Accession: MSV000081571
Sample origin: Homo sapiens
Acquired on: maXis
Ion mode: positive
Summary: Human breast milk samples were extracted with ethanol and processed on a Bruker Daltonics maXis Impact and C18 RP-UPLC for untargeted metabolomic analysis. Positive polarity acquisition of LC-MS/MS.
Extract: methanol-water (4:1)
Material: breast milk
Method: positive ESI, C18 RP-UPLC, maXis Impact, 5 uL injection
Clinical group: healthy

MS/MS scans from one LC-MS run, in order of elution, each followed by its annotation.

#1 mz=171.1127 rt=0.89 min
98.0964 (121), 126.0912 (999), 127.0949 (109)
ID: [M+H]+ of C8H14N2O2: Levetiracetam, CCC(C(N)=O)N1CCCC1=O. Class: Carboxylic acids and derivatives. Confidence 0.91.
Annotated peaks: 126.0912: C7H12NO+ (loss of CH3NO); 98.0964: C6H12N+ (loss of C2H3NO2)
Ranked candidates for C8H14N2O2 [M+H]+: Levetiracetam, CCC(C(N)=O)N1CCCC1=O (91%); something else (9%)

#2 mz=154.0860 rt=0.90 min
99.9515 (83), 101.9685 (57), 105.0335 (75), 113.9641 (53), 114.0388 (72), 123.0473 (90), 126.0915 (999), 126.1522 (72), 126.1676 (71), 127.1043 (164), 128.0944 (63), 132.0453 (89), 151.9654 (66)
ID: Composition C8H12NO2+; not identified further. This ion alone may not settle the call. Confidence 0.97.
Annotated peaks: 126.0915: C7H12NO+ (loss of CO); 105.0335: C7H5O+ (loss of CH7NO)

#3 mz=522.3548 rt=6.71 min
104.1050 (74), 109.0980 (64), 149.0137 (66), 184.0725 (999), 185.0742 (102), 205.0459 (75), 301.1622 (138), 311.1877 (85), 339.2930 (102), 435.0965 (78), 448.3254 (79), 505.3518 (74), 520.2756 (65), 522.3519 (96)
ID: Composition C26H53NO7P+; not identified further. Confidence 0.99.
Annotated peaks: 522.3519: C26H53NO7P+ (precursor); 339.2930: C24H37N+•; 184.0725: C5H15NO4P+

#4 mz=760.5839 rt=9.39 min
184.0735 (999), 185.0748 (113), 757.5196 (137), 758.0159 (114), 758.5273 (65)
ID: Fragments are those of a phosphatidylcholine. Mass fits PC 34:1, C42H82NO8P, as [M+H]+.
Annotated peaks: 184.0735: C5H15NO4P+
